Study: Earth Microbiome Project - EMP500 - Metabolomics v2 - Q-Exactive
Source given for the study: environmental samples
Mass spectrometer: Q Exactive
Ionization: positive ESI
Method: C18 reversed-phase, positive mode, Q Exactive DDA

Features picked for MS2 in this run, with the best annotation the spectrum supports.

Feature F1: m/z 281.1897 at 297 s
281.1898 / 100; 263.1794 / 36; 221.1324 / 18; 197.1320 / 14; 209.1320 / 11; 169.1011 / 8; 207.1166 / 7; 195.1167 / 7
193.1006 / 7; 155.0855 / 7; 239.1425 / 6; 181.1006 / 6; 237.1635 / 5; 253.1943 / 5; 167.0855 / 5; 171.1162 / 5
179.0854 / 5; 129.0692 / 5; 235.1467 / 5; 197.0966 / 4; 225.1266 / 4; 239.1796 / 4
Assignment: Ion formula C20H25O+; adduct and structure open.
Peak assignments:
- 129.0692 = C10H9+
- 155.0855 = C12H11+
- 167.0855 = C13H11+
- 169.1011 = C13H13+
- 171.1162 = C13H15+
- 179.0854 = C14H11+
- 181.1006 = C14H13+
- 193.1006 = C15H13+ loss of C5H12O
- 195.1167 = C15H15+ loss of C5H10O
- 197.0966 = C14H13O+ loss of C6H12
- 197.1320 = C15H17+ loss of C5H8O
- 207.1166 = C16H15+ loss of C4H10O
- 209.1320 = C16H17+ loss of C4H8O
- 221.1324 = C17H17+ loss of C3H8O
- 225.1266 = C16H17O+ loss of C4H8
- 237.1635 = C18H21+ loss of C2H4O
- 239.1425 = C17H19O+ loss of C3H6
- 239.1796 = C18H23+ loss of C2H2O
- 253.1943 = C19H25+ loss of CO
- 263.1794 = C20H23+ loss of H2O
- 281.1898 = C20H25O+ precursor

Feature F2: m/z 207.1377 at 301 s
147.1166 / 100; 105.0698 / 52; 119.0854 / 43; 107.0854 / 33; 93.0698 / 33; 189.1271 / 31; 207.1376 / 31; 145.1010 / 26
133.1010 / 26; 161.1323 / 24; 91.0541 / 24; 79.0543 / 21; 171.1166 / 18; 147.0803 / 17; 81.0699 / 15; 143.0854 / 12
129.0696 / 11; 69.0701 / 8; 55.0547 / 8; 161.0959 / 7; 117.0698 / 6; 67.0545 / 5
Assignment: Ion formula C13H19O2+; adduct and structure open.
Peak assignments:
- 55.0547 = C4H7+
- 67.0545 = C5H7+
- 69.0701 = C5H9+
- 79.0543 = C6H7+
- 81.0699 = C6H9+
- 91.0541 = C7H7+
- 93.0698 = C7H9+
- 105.0698 = C8H9+
- 107.0854 = C8H11+
- 117.0698 = C9H9+ loss of C4H10O2
- 119.0854 = C9H11+ loss of C4H8O2
- 129.0696 = C10H9+ loss of C3H10O2
- 133.1010 = C10H13+ loss of C3H6O2
- 143.0854 = C11H11+ loss of C2H8O2
- 145.1010 = C11H13+ loss of C2H6O2
- 147.0803 = C10H11O+ loss of C3H8O
- 147.1166 = C11H15+ loss of C2H4O2
- 161.0959 = C11H13O+ loss of C2H6O
- 161.1323 = C12H17+ loss of CH2O2
- 171.1166 = C13H15+ loss of 2 H2O
- 189.1271 = C13H17O+ loss of H2O
- 207.1376 = C13H19O2+ precursor

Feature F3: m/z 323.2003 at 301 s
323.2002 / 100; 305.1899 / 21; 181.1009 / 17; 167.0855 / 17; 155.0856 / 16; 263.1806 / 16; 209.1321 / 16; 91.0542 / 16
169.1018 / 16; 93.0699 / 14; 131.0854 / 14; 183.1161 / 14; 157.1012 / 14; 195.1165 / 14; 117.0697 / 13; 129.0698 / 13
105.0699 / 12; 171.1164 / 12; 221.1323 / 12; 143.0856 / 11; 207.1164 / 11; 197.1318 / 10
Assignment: Ion formula C22H27O2+; adduct and structure open.
Peak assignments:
- 91.0542 = C7H7+
- 93.0699 = C7H9+
- 105.0699 = C8H9+
- 117.0697 = C9H9+
- 129.0698 = C10H9+
- 131.0854 = C10H11+
- 143.0856 = C11H11+
- 155.0856 = C12H11+
- 157.1012 = C12H13+
- 167.0855 = C13H11+
- 169.1018 = C13H13+
- 171.1164 = C13H15+
- 181.1009 = C14H13+
- 183.1161 = C14H15+
- 195.1165 = C15H15+
- 197.1318 = C15H17+
- 207.1164 = C16H15+
- 209.1321 = C16H17+
- 221.1323 = C17H17+
- 305.1899 = C22H25O+ loss of H2O
- 323.2002 = C22H27O2+ precursor

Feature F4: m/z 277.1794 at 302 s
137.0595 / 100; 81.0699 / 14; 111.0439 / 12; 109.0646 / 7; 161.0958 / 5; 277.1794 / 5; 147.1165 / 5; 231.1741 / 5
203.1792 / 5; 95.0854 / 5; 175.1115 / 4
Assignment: Ion formula C17H25O3+; adduct and structure open.
Peak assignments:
- 81.0699 = C6H9+
- 95.0854 = C7H11+
- 109.0646 = C7H9O+
- 111.0439 = C6H7O2+
- 137.0595 = C8H9O2+
- 147.1165 = C11H15+
- 161.0958 = C11H13O+
- 175.1115 = C12H15O+
- 203.1792 = C15H23+ loss of C2H2O3
- 231.1741 = C16H23O+ loss of CH2O2
- 277.1794 = C17H25O3+ precursor

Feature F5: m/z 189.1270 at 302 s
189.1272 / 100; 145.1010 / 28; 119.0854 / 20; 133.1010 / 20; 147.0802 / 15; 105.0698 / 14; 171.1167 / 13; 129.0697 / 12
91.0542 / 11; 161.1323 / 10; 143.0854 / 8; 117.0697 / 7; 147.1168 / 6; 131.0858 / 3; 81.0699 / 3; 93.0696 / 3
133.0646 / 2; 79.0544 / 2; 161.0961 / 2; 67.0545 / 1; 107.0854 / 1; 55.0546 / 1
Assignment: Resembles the [M+H-2H2O]+ spectrum of Dihydrojasmonic Acid (CCCCCC1C(=O)CCC1CC(=O)O, m/z 177.1274); the precursor differs by +C. 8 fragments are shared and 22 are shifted. That gives C13H17O+. Treat the relationship as a lead only. Co-elutes with F2, which gives this ion as a fragment: possibly formed in the source.
Peak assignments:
- 55.0546 = C4H7+
- 67.0545 = C5H7+
- 79.0544 = C6H7+
- 81.0699 = C6H9+
- 91.0542 = C7H7+ loss of C6H10O
- 93.0696 = C7H9+ loss of C6H8O
- 105.0698 = C8H9+ loss of C5H8O
- 107.0854 = C8H11+ loss of C5H6O
- 117.0697 = C9H9+ loss of C4H8O
- 119.0854 = C9H11+ loss of C4H6O
- 129.0697 = C10H9+ loss of C3H8O
- 131.0858 = C10H11+ loss of C3H6O
- 133.0646 = C9H9O+ loss of C4H8
- 133.1010 = C10H13+ loss of C3H4O
- 143.0854 = C11H11+ loss of C2H6O
- 145.1010 = C11H13+ loss of C2H4O
- 147.0802 = C10H11O+ loss of C3H6
- 147.1168 = C11H15+ loss of C2H2O
- 161.0961 = C11H13O+ loss of C2H4
- 161.1323 = C12H17+ loss of CO
- 171.1167 = C13H15+ loss of H2O
- 189.1272 = C13H17O+ precursor

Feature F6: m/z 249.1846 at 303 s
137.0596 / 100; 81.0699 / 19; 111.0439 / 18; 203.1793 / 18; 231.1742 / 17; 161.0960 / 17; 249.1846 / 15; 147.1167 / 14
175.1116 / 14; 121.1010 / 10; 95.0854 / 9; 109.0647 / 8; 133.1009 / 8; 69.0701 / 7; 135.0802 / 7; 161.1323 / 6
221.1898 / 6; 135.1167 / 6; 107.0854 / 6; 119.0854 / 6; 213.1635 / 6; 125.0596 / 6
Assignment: Ion formula C16H25O2+; adduct and structure open.
Peak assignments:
- 69.0701 = C5H9+
- 81.0699 = C6H9+
- 95.0854 = C7H11+
- 107.0854 = C8H11+
- 109.0647 = C7H9O+
- 111.0439 = C6H7O2+
- 119.0854 = C9H11+
- 121.1010 = C9H13+
- 125.0596 = C7H9O2+
- 133.1009 = C10H13+
- 135.0802 = C9H11O+
- 135.1167 = C10H15+
- 137.0596 = C8H9O2+
- 147.1167 = C11H15+
- 161.0960 = C11H13O+ loss of C5H12O
- 161.1323 = C12H17+ loss of C4H8O2
- 175.1116 = C12H15O+ loss of C4H10O
- 203.1793 = C15H23+ loss of CH2O2
- 213.1635 = C16H21+ loss of 2 H2O
- 221.1898 = C15H25O+ loss of CO
- 231.1742 = C16H23O+ loss of H2O
- 249.1846 = C16H25O2+ precursor

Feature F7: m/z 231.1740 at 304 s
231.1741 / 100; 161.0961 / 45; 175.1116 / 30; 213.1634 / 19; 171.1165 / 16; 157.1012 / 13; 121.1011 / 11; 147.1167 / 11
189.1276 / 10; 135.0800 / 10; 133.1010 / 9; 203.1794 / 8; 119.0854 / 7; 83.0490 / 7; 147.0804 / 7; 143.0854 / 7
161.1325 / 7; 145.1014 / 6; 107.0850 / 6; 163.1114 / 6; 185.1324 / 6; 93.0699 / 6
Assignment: Ion formula C16H23O+; adduct and structure open.
Peak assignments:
- 83.0490 = C5H7O+
- 93.0699 = C7H9+
- 107.0850 = C8H11+
- 119.0854 = C9H11+
- 121.1011 = C9H13+
- 133.1010 = C10H13+ loss of C6H10O
- 135.0800 = C9H11O+ loss of C7H12
- 143.0854 = C11H11+ loss of C5H12O
- 145.1014 = C11H13+ loss of C5H10O
- 147.0804 = C10H11O+ loss of C6H12
- 147.1167 = C11H15+ loss of C5H8O
- 157.1012 = C12H13+ loss of C4H10O
- 161.0961 = C11H13O+ loss of C5H10
- 161.1325 = C12H17+ loss of C4H6O
- 163.1114 = C11H15O+ loss of C5H8
- 171.1165 = C13H15+ loss of C3H8O
- 175.1116 = C12H15O+ loss of C4H8
- 185.1324 = C14H17+ loss of C2H6O
- 189.1276 = C13H17O+ loss of C3H6
- 203.1794 = C15H23+ loss of CO
- 213.1634 = C16H21+ loss of H2O
- 231.1741 = C16H23O+ precursor

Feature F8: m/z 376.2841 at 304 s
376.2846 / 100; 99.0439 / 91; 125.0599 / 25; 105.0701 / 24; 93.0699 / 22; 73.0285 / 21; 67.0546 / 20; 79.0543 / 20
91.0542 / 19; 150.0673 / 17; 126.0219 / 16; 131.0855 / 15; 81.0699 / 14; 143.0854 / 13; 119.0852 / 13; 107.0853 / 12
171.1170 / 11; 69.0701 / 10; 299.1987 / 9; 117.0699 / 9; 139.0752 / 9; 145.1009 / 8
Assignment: Ion formula probably C23H38NO3+.
Peak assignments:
- 67.0546 = C5H7+
- 69.0701 = C5H9+
- 73.0285 = C3H5O2+
- 79.0543 = C6H7+
- 81.0699 = C6H9+
- 91.0542 = C7H7+
- 93.0699 = C7H9+
- 99.0439 = C5H7O2+
- 105.0701 = C8H9+
- 107.0853 = C8H11+
- 117.0699 = C9H9+
- 119.0852 = C9H11+
- 125.0599 = C7H9O2+
- 131.0855 = C10H11+
- 139.0752 = C8H11O2+
- 143.0854 = C11H11+
- 145.1009 = C11H13+
- 150.0673 = C9H10O2+•
- 171.1170 = C13H15+
- 376.2846 = C23H38NO3+ precursor

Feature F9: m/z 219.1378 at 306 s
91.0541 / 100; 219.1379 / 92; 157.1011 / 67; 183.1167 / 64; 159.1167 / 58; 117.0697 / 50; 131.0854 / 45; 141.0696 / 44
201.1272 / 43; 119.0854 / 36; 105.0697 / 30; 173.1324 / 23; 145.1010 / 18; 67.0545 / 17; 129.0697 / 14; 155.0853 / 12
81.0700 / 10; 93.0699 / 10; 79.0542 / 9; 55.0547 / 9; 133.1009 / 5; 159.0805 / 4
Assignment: Ion formula C14H19O2+; adduct and structure open.
Peak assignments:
- 55.0547 = C4H7+
- 67.0545 = C5H7+
- 79.0542 = C6H7+
- 81.0700 = C6H9+
- 91.0541 = C7H7+
- 93.0699 = C7H9+
- 105.0697 = C8H9+
- 117.0697 = C9H9+
- 119.0854 = C9H11+
- 129.0697 = C10H9+ loss of C4H10O2
- 131.0854 = C10H11+ loss of C4H8O2
- 133.1009 = C10H13+ loss of C4H6O2
- 141.0696 = C11H9+ loss of C3H10O2
- 145.1010 = C11H13+ loss of C3H6O2
- 155.0853 = C12H11+ loss of C2H8O2
- 157.1011 = C12H13+ loss of C2H6O2
- 159.0805 = C11H11O+ loss of C3H8O
- 159.1167 = C12H15+ loss of C2H4O2
- 173.1324 = C13H17+ loss of CH2O2
- 183.1167 = C14H15+ loss of 2 H2O
- 201.1272 = C14H17O+ loss of H2O
- 219.1379 = C14H19O2+ precursor

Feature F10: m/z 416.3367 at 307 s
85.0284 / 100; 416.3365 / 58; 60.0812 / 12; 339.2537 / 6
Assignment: [M+H]+ of CAR 16:0;O, C23H45NO5 (rule-based lipid annotation). Only the carbons, unsaturation and extra oxygens of the chain are known.
Peak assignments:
- 60.0812 = C3H10N+
- 85.0284 = C4H5O2+
- 339.2537 = C20H35O4+ loss of C3H11NO
- 416.3365 = C23H46NO5+ precursor

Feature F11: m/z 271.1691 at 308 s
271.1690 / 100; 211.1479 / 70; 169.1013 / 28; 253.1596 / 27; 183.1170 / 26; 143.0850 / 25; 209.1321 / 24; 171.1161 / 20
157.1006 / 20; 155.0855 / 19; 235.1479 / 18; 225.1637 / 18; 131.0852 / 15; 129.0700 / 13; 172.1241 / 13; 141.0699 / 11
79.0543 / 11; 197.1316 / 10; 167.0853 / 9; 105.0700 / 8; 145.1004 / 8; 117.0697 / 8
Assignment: Ion formula C18H23O2+; adduct and structure open.
Peak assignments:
- 79.0543 = C6H7+
- 105.0700 = C8H9+
- 117.0697 = C9H9+
- 129.0700 = C10H9+
- 131.0852 = C10H11+
- 141.0699 = C11H9+
- 143.0850 = C11H11+
- 145.1004 = C11H13+
- 155.0855 = C12H11+
- 157.1006 = C12H13+
- 167.0853 = C13H11+
- 169.1013 = C13H13+
- 171.1161 = C13H15+
- 172.1241 = C13H16+•
- 183.1170 = C14H15+ loss of C4H8O2
- 197.1316 = C15H17+ loss of C3H6O2
- 209.1321 = C16H17+ loss of C2H6O2
- 211.1479 = C16H19+ loss of C2H4O2
- 225.1637 = C17H21+ loss of CH2O2
- 235.1479 = C18H19+ loss of 2 H2O
- 271.1690 = C18H23O2+ precursor

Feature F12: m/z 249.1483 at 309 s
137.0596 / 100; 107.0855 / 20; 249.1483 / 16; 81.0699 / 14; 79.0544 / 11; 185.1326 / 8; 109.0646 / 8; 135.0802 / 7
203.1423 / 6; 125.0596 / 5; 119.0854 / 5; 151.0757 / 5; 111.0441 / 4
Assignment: Ion C15H21O3+, likely [M+H]+ of C15H20O3; structure open.
Peak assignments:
- 79.0544 = C6H7+
- 81.0699 = C6H9+
- 107.0855 = C8H11+
- 109.0646 = C7H9O+
- 111.0441 = C6H7O2+
- 119.0854 = C9H11+
- 125.0596 = C7H9O2+
- 135.0802 = C9H11O+
- 137.0596 = C8H9O2+
- 151.0757 = C9H11O2+ loss of C6H10O
- 185.1326 = C14H17+ loss of CH2O2 + H2O
- 203.1423 = C14H19O+ loss of CH2O2
- 249.1483 = C15H21O3+ precursor

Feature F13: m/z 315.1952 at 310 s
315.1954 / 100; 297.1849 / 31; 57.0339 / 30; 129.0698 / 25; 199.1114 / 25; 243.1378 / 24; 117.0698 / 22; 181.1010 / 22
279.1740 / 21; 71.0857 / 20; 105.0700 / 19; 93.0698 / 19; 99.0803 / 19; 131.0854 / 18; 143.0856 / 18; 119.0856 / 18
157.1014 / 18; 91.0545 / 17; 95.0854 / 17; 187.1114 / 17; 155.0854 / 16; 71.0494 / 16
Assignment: Ion formula C20H27O3+; adduct and structure open.
Peak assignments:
- 57.0339 = C3H5O+
- 71.0494 = C4H7O+
- 71.0857 = C5H11+
- 91.0545 = C7H7+
- 93.0698 = C7H9+
- 95.0854 = C7H11+
- 99.0803 = C6H11O+
- 105.0700 = C8H9+
- 117.0698 = C9H9+
- 119.0856 = C9H11+
- 129.0698 = C10H9+
- 131.0854 = C10H11+
- 143.0856 = C11H11+
- 155.0854 = C12H11+
- 157.1014 = C12H13+
- 181.1010 = C14H13+
- 187.1114 = C13H15O+
- 199.1114 = C14H15O+
- 243.1378 = C16H19O2+ loss of C4H8O
- 279.1740 = C20H23O+ loss of 2 H2O
- 297.1849 = C20H25O2+ loss of H2O
- 315.1954 = C20H27O3+ precursor

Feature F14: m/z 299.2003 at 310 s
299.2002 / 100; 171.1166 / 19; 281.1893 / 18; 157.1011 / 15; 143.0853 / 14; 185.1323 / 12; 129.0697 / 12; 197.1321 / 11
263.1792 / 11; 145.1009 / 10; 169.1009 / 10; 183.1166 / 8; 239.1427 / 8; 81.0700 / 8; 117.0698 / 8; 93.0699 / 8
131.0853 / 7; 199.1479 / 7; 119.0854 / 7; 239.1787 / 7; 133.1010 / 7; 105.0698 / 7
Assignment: Ion formula C20H27O2+; adduct and structure open.
Peak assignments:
- 81.0700 = C6H9+
- 93.0699 = C7H9+
- 105.0698 = C8H9+
- 117.0698 = C9H9+
- 119.0854 = C9H11+
- 129.0697 = C10H9+
- 131.0853 = C10H11+
- 133.1010 = C10H13+
- 143.0853 = C11H11+
- 145.1009 = C11H13+
- 157.1011 = C12H13+
- 169.1009 = C13H13+
- 171.1166 = C13H15+
- 183.1166 = C14H15+
- 185.1323 = C14H17+
- 197.1321 = C15H17+
- 199.1479 = C15H19+
- 239.1427 = C17H19O+ loss of C3H8O
- 239.1787 = C18H23+ loss of C2H4O2
- 263.1792 = C20H23+ loss of 2 H2O
- 281.1893 = C20H25O+ loss of H2O
- 299.2002 = C20H27O2+ precursor

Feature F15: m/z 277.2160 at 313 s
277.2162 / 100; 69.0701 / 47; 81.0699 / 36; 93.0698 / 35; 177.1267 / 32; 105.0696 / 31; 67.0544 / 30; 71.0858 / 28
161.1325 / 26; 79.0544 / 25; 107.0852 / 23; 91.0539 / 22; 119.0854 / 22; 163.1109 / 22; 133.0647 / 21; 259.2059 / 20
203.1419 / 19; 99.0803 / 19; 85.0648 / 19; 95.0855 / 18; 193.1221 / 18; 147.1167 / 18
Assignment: Ion formula C18H29O2+; adduct and structure open.
Peak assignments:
- 67.0544 = C5H7+
- 69.0701 = C5H9+
- 71.0858 = C5H11+
- 79.0544 = C6H7+
- 81.0699 = C6H9+
- 85.0648 = C5H9O+
- 91.0539 = C7H7+
- 93.0698 = C7H9+
- 95.0855 = C7H11+
- 99.0803 = C6H11O+
- 105.0696 = C8H9+
- 107.0852 = C8H11+
- 119.0854 = C9H11+
- 133.0647 = C9H9O+
- 147.1167 = C11H15+
- 161.1325 = C12H17+
- 163.1109 = C11H15O+
- 177.1267 = C12H17O+
- 193.1221 = C12H17O2+ loss of C6H12
- 203.1419 = C14H19O+ loss of C4H10O
- 259.2059 = C18H27O+ loss of H2O
- 277.2162 = C18H29O2+ precursor

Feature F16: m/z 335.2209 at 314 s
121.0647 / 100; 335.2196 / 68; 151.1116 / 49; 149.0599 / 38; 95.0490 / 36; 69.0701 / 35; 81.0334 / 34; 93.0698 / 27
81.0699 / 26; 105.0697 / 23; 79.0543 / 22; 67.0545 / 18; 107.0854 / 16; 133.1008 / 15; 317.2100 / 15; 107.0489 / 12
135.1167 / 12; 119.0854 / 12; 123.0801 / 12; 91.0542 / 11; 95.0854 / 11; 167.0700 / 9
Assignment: Ion formula C20H31O4+; adduct and structure open.
Peak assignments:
- 67.0545 = C5H7+
- 69.0701 = C5H9+
- 79.0543 = C6H7+
- 81.0334 = C5H5O+
- 81.0699 = C6H9+
- 91.0542 = C7H7+
- 93.0698 = C7H9+
- 95.0490 = C6H7O+
- 95.0854 = C7H11+
- 105.0697 = C8H9+
- 107.0489 = C7H7O+
- 107.0854 = C8H11+
- 119.0854 = C9H11+
- 121.0647 = C8H9O+
- 123.0801 = C8H11O+
- 133.1008 = C10H13+
- 135.1167 = C10H15+
- 149.0599 = C9H9O2+
- 151.1116 = C10H15O+
- 167.0700 = C9H11O3+
- 317.2100 = C20H29O3+ loss of H2O
- 335.2196 = C20H31O4+ precursor

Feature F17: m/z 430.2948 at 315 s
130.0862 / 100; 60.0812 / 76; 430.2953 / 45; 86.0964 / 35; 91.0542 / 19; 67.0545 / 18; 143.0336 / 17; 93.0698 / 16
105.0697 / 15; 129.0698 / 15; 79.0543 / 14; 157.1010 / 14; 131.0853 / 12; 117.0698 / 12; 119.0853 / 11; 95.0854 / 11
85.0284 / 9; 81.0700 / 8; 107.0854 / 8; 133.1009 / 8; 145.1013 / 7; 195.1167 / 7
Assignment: Ion formula probably C26H40NO4+.
Peak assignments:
- 60.0812 = C3H10N+
- 67.0545 = C5H7+
- 79.0543 = C6H7+
- 81.0700 = C6H9+
- 85.0284 = C4H5O2+
- 86.0964 = C5H12N+
- 91.0542 = C7H7+
- 93.0698 = C7H9+
- 95.0854 = C7H11+
- 105.0697 = C8H9+
- 107.0854 = C8H11+
- 117.0698 = C9H9+
- 119.0853 = C9H11+
- 129.0698 = C10H9+
- 130.0862 = C6H12NO2+
- 131.0853 = C10H11+
- 133.1009 = C10H13+
- 143.0336 = C6H7O4+
- 145.1013 = C11H13+
- 157.1010 = C12H13+
- 195.1167 = C15H15+
- 430.2953 = C26H40NO4+ precursor

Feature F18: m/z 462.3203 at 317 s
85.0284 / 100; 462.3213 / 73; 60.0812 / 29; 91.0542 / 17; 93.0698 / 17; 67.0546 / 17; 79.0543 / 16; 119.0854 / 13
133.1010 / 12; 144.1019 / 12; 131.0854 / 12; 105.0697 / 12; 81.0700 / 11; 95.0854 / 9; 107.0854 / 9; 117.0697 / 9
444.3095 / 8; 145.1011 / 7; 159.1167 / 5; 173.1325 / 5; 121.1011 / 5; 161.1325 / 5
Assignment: Ion formula C27H44NO5+; adduct and structure open.
Peak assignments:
- 60.0812 = C3H10N+
- 67.0546 = C5H7+
- 79.0543 = C6H7+
- 81.0700 = C6H9+
- 85.0284 = C4H5O2+
- 91.0542 = C7H7+
- 93.0698 = C7H9+
- 95.0854 = C7H11+
- 105.0697 = C8H9+
- 107.0854 = C8H11+
- 117.0697 = C9H9+
- 119.0854 = C9H11+
- 121.1011 = C9H13+
- 131.0854 = C10H11+
- 133.1010 = C10H13+
- 144.1019 = C7H14NO2+
- 145.1011 = C11H13+
- 159.1167 = C12H15+
- 161.1325 = C12H17+
- 173.1325 = C13H17+
- 444.3095 = C27H42NO4+ loss of H2O
- 462.3213 = C27H44NO5+ precursor

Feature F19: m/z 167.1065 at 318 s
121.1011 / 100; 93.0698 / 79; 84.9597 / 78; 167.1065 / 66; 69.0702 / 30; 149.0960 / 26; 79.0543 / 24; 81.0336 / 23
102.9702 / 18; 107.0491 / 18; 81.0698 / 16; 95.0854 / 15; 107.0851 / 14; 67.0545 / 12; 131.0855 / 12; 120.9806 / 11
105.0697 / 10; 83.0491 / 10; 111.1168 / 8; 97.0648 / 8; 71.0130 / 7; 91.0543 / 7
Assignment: Ion formula C10H15O2+; adduct and structure open.
Peak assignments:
- 67.0545 = C5H7+
- 69.0702 = C5H9+ loss of C5H6O2
- 71.0130 = C3H3O2+ loss of C7H12
- 79.0543 = C6H7+ loss of C4H8O2
- 81.0336 = C5H5O+ loss of C5H10O
- 81.0698 = C6H9+ loss of C4H6O2
- 83.0491 = C5H7O+ loss of C5H8O
- 91.0543 = C7H7+ loss of C3H8O2
- 93.0698 = C7H9+ loss of C3H6O2
- 95.0854 = C7H11+ loss of C3H4O2
- 97.0648 = C6H9O+ loss of C4H6O
- 105.0697 = C8H9+ loss of C2H6O2
- 107.0491 = C7H7O+ loss of C3H8O
- 107.0851 = C8H11+ loss of C2H4O2
- 111.1168 = C8H15+ loss of C2O2
- 121.1011 = C9H13+ loss of CH2O2
- 131.0855 = C10H11+ loss of 2 H2O
- 149.0960 = C10H13O+ loss of H2O
- 167.1065 = C10H15O2+ precursor

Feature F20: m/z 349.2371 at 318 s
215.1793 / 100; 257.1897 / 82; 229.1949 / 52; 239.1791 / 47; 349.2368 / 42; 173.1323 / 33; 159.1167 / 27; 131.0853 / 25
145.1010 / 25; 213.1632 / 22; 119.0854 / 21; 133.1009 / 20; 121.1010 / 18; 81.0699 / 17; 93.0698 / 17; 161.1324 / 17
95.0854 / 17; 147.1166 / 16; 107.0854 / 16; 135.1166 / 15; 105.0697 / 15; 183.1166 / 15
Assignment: Ion formula C21H33O4+; adduct and structure open.
Peak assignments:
- 81.0699 = C6H9+
- 93.0698 = C7H9+
- 95.0854 = C7H11+
- 105.0697 = C8H9+
- 107.0854 = C8H11+
- 119.0854 = C9H11+
- 121.1010 = C9H13+
- 131.0853 = C10H11+
- 133.1009 = C10H13+
- 135.1166 = C10H15+
- 145.1010 = C11H13+
- 147.1166 = C11H15+
- 159.1167 = C12H15+
- 161.1324 = C12H17+
- 173.1323 = C13H17+
- 183.1166 = C14H15+
- 213.1632 = C16H21+
- 215.1793 = C16H23+
- 229.1949 = C17H25+
- 239.1791 = C18H23+
- 257.1897 = C18H25O+ loss of C3H8O3
- 349.2368 = C21H33O4+ precursor

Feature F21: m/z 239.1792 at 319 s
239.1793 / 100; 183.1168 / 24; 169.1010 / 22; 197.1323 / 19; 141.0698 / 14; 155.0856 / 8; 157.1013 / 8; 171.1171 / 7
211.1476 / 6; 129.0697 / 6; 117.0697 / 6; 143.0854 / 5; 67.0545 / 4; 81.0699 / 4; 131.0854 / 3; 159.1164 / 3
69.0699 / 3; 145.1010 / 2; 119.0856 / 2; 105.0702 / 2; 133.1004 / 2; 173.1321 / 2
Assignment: Ion formula C18H23+; adduct and structure open.
Peak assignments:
- 67.0545 = C5H7+
- 69.0699 = C5H9+
- 81.0699 = C6H9+
- 105.0702 = C8H9+
- 117.0697 = C9H9+
- 119.0856 = C9H11+
- 129.0697 = C10H9+
- 131.0854 = C10H11+
- 133.1004 = C10H13+
- 141.0698 = C11H9+ loss of C7H14
- 143.0854 = C11H11+ loss of C7H12
- 145.1010 = C11H13+ loss of C7H10
- 155.0856 = C12H11+ loss of C6H12
- 157.1013 = C12H13+ loss of C6H10
- 159.1164 = C12H15+ loss of C6H8
- 169.1010 = C13H13+ loss of C5H10
- 171.1171 = C13H15+ loss of C5H8
- 173.1321 = C13H17+ loss of C5H6
- 183.1168 = C14H15+ loss of C4H8
- 197.1323 = C15H17+ loss of C3H6
- 211.1476 = C16H19+ loss of C2H4
- 239.1793 = C18H23+ precursor

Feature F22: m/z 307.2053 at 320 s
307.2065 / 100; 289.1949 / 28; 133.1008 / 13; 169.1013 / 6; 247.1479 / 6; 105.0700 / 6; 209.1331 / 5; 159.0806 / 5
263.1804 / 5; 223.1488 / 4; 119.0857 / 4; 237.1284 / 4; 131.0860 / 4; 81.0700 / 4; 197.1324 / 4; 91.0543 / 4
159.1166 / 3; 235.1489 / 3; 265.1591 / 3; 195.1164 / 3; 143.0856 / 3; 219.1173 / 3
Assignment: Ion formula C22H27O+; adduct and structure open.
Peak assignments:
- 81.0700 = C6H9+
- 91.0543 = C7H7+
- 105.0700 = C8H9+
- 119.0857 = C9H11+
- 131.0860 = C10H11+
- 133.1008 = C10H13+
- 143.0856 = C11H11+
- 159.0806 = C11H11O+
- 159.1166 = C12H15+
- 169.1013 = C13H13+
- 195.1164 = C15H15+
- 197.1324 = C15H17+
- 209.1331 = C16H17+ loss of C6H10O
- 219.1173 = C17H15+ loss of C5H12O
- 223.1488 = C17H19+ loss of C5H8O
- 235.1489 = C18H19+ loss of C4H8O
- 247.1479 = C19H19+ loss of C3H8O
- 265.1591 = C19H21O+ loss of C3H6
- 289.1949 = C22H25+ loss of H2O
- 307.2065 = C22H27O+ precursor

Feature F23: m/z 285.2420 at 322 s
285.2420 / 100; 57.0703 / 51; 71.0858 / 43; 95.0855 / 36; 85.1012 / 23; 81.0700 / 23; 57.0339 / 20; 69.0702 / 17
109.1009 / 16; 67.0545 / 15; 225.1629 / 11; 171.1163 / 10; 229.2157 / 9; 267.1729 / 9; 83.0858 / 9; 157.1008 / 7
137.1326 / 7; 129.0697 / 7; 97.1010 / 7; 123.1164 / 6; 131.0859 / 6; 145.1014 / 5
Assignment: Ion formula C17H33O3+; adduct and structure open. Likely class: Glycerolipids.
Peak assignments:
- 57.0339 = C3H5O+
- 57.0703 = C4H9+
- 67.0545 = C5H7+
- 69.0702 = C5H9+
- 71.0858 = C5H11+
- 81.0700 = C6H9+
- 83.0858 = C6H11+
- 85.1012 = C6H13+
- 95.0855 = C7H11+
- 97.1010 = C7H13+
- 109.1009 = C8H13+
- 123.1164 = C9H15+
- 131.0859 = C10H11+
- 137.1326 = C10H17+
- 145.1014 = C11H13+
- 229.2157 = C14H29O2+ loss of C3H4O
- 285.2420 = C17H33O3+ precursor

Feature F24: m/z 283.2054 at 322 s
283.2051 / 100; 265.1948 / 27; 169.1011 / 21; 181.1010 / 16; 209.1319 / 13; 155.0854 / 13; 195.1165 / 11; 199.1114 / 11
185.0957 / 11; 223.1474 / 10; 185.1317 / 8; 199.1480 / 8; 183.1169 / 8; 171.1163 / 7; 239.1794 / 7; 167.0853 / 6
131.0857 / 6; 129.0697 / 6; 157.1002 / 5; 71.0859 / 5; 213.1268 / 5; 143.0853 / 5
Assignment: Ion formula C20H27O+; adduct and structure open.
Peak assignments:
- 71.0859 = C5H11+
- 129.0697 = C10H9+
- 131.0857 = C10H11+
- 143.0853 = C11H11+
- 155.0854 = C12H11+
- 157.1002 = C12H13+
- 167.0853 = C13H11+
- 169.1011 = C13H13+
- 171.1163 = C13H15+
- 181.1010 = C14H13+
- 183.1169 = C14H15+
- 185.0957 = C13H13O+ loss of C7H14
- 185.1317 = C14H17+ loss of C6H10O
- 195.1165 = C15H15+ loss of C5H12O
- 199.1114 = C14H15O+ loss of C6H12
- 199.1480 = C15H19+ loss of C5H8O
- 209.1319 = C16H17+ loss of C4H10O
- 213.1268 = C15H17O+ loss of C5H10
- 223.1474 = C17H19+ loss of C3H8O
- 239.1794 = C18H23+ loss of C2H4O
- 265.1948 = C20H25+ loss of H2O
- 283.2051 = C20H27O+ precursor

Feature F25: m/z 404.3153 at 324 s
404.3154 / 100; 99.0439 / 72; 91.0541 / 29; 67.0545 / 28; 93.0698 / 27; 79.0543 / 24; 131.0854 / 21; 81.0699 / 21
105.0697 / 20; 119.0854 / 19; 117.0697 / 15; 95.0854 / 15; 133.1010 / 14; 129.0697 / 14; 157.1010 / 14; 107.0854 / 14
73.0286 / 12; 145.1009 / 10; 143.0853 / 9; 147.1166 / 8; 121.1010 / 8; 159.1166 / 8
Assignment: Ion formula C25H42NO3+; adduct and structure open.
Peak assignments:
- 67.0545 = C5H7+
- 73.0286 = C3H5O2+
- 79.0543 = C6H7+
- 81.0699 = C6H9+
- 91.0541 = C7H7+
- 93.0698 = C7H9+
- 95.0854 = C7H11+
- 99.0439 = C5H7O2+
- 105.0697 = C8H9+
- 107.0854 = C8H11+
- 117.0697 = C9H9+
- 119.0854 = C9H11+
- 121.1010 = C9H13+
- 129.0697 = C10H9+
- 131.0854 = C10H11+
- 133.1010 = C10H13+
- 143.0853 = C11H11+
- 145.1009 = C11H13+
- 147.1166 = C11H15+
- 157.1010 = C12H13+
- 159.1166 = C12H15+
- 404.3154 = C25H42NO3+ precursor
